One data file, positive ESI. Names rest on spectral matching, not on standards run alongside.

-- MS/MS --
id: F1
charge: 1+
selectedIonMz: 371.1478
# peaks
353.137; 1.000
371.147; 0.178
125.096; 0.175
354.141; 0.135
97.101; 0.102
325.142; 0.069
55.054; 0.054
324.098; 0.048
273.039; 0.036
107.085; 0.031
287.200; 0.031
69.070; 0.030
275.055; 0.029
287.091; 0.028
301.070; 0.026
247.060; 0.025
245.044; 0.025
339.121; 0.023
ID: Ion formula C21H23O6+; adduct and structure open. Confidence 0.99. Elutes at 6.6 min.
Assigned peaks: m/z 55.054 C4H7+; m/z 97.101 C7H13+; m/z 125.096 C8H13O+; m/z 325.142 C20H21O4+ loss of CH2O2; m/z 353.137 C21H21O5+ loss of H2O; m/z 371.147 precursor

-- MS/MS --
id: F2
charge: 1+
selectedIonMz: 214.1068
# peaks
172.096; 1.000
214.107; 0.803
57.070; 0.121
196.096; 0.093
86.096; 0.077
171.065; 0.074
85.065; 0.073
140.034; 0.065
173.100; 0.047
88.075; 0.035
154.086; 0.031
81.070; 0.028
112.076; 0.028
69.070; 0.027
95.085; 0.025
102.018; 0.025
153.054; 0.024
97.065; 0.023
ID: Ion formula C10H16NO4+; adduct and structure open. Confidence 1.00. Elutes at 6.6 min.
Assigned peaks: m/z 57.070 C4H9+; m/z 85.065 C5H9O+; m/z 86.096 C5H12N+; m/z 140.034 C6H6NO3+ loss of C4H10O; m/z 171.065 C8H11O4+ loss of C2H5N; m/z 172.096 C8H14NO3+ loss of C2H2O; m/z 196.096 C10H14NO3+ loss of H2O; m/z 214.107 precursor

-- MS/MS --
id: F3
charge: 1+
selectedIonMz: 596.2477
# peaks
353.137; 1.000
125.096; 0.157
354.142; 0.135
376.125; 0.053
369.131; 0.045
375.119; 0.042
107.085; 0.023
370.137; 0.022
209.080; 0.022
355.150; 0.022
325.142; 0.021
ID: Unknown. Elutes at 6.6 min.

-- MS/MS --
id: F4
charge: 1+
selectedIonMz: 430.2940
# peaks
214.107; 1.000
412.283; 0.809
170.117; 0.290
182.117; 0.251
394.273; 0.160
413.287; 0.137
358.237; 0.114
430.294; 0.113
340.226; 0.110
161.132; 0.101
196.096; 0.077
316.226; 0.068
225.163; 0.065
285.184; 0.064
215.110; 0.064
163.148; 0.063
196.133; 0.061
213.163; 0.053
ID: [M+H]+ of C26H39NO4; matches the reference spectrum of CCC(C)c1c(O)c(C(=O)C2C3C(C)CC(C)CC3C=CC2C2(C)OC2C)c(O)n1C. Elutes at 6.6 min.
Assigned peaks: m/z 161.132 C12H17+; m/z 163.148 C12H19+; m/z 170.117 C9H16NO2+ (*c1c(O)c(C(C)CC)n(C)c1O); m/z 182.117 C10H16NO2+; m/z 196.096 C10H14NO3+ (*C(=O)c1c(O)c(C(C)CC)n(C)c1O); m/z 196.133 C11H18NO2+; m/z 213.163 C16H21+; m/z 214.107 C10H16NO4+; m/z 225.163 C17H21+; m/z 285.184 C19H25O2+; m/z 316.226 C20H30NO2+; m/z 340.226 C22H30NO2+ loss of C4H10O2; m/z 358.237 C22H32NO3+ (*C1C=CC2CC(C)CC(C)C2C1C(=O)c1c(O)c(C(C)CC)n(C)c1O); m/z 394.273 C26H36NO2+ loss of 2 H2O; m/z 412.283 C26H38NO3+ loss of H2O; m/z 430.294 precursor

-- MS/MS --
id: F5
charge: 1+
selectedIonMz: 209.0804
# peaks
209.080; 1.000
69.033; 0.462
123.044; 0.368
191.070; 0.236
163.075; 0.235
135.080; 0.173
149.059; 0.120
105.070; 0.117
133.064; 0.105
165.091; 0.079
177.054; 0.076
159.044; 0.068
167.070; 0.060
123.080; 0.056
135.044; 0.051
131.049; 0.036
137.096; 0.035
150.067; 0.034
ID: Ion formula C11H13O4+; adduct and structure open. Confidence 1.00. Elutes at 6.6 min.
Assigned peaks: m/z 69.033 C4H5O+; m/z 105.070 C8H9+; m/z 123.044 C7H7O2+ loss of C4H6O2; m/z 123.080 C8H11O+ loss of C3H2O3; m/z 131.049 C9H7O+ loss of C2H6O3; m/z 133.064 C9H9O+ loss of C2H4O3; m/z 135.044 C8H7O2+ loss of C3H6O2; m/z 135.080 C9H11O+ loss of C2H2O3; m/z 137.096 C9H13O+ loss of C2O3; m/z 149.059 C9H9O2+ loss of C2H4O2; m/z 159.044 C10H7O2+ loss of CH6O2; m/z 163.075 C10H11O2+ loss of CH2O2; m/z 165.091 C10H13O2+ loss of CO2; m/z 167.070 C9H11O3+ loss of C2H2O; m/z 177.054 C10H9O3+ loss of CH4O; m/z 191.070 C11H11O3+ loss of H2O; m/z 209.080 precursor

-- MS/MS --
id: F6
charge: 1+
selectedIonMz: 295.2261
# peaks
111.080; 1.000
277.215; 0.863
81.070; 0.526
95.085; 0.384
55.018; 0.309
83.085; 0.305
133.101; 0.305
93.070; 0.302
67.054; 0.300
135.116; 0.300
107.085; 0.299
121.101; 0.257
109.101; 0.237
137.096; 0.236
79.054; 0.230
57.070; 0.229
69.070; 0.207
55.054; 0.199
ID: Ion formula C18H31O3+; adduct and structure open. Confidence 1.00. Elutes at 6.6 min.
Assigned peaks: m/z 55.018 C3H3O+; m/z 55.054 C4H7+; m/z 57.070 C4H9+; m/z 67.054 C5H7+; m/z 69.070 C5H9+; m/z 79.054 C6H7+; m/z 81.070 C6H9+; m/z 83.085 C6H11+; m/z 93.070 C7H9+; m/z 95.085 C7H11+; m/z 107.085 C8H11+; m/z 109.101 C8H13+; m/z 111.080 C7H11O+; m/z 121.101 C9H13+; m/z 133.101 C10H13+; m/z 135.116 C10H15+; m/z 137.096 C9H13O+; m/z 277.215 C18H29O2+ loss of H2O

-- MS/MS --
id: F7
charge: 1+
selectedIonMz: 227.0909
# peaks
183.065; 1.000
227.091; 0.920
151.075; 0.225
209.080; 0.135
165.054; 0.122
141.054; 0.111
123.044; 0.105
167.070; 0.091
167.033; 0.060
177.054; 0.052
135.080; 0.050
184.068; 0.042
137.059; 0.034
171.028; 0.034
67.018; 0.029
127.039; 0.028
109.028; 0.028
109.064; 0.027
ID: Likely formula C11H14O5 ([M+H]+, ion C11H15O5+). Confidence 0.99. Elutes at 6.7 min.
Assigned peaks: m/z 123.044 C7H7O2+; m/z 135.080 C9H11O+ loss of C2H4O4; m/z 141.054 C7H9O3+ loss of C4H6O2; m/z 151.075 C9H11O2+ loss of C2H4O3; m/z 165.054 C9H9O3+ loss of C2H6O2; m/z 167.033 C8H7O4+ loss of C3H8O; m/z 167.070 C9H11O3+ loss of C2H4O2; m/z 177.054 C10H9O3+ loss of CH6O2; m/z 183.065 C9H11O4+ loss of C2H4O; m/z 209.080 C11H13O4+ loss of H2O; m/z 227.091 precursor
Ranked candidates for C11H14O5 [M+H]+: 21% pyrenocine B, COc1cc(=O)oc(C)c1C(=O)CC(C)O; 9% Isochlamydosporol, COc1cc(=O)oc2c1C(O)OC(C)C2C; 70% something else

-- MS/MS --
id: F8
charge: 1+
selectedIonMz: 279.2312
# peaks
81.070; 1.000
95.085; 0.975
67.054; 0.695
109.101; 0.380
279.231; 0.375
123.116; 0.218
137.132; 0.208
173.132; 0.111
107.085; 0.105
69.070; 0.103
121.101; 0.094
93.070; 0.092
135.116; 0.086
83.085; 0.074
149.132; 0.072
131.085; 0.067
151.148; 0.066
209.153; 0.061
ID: Ion formula C18H31O2+; adduct and structure open. Class: Fatty Acyls. Confidence 1.00. Elutes at 6.7 min.
Assigned peaks: m/z 67.054 C5H7+; m/z 69.070 C5H9+; m/z 81.070 C6H9+; m/z 83.085 C6H11+; m/z 93.070 C7H9+; m/z 95.085 C7H11+; m/z 107.085 C8H11+; m/z 109.101 C8H13+; m/z 121.101 C9H13+; m/z 123.116 C9H15+; m/z 131.085 C10H11+; m/z 135.116 C10H15+; m/z 137.132 C10H17+; m/z 149.132 C11H17+; m/z 151.148 C11H19+; m/z 209.153 C13H21O2+ loss of C5H10; m/z 279.231 precursor

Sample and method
Sample origin: Alternaria
MS platform: Q Exactive
Material: fungal culture extract
Time: 3 weeks
Extract: ethyl acetate
Method: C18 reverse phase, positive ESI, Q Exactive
Title: Chemical and Genetic Fungal Diversity
MassIVE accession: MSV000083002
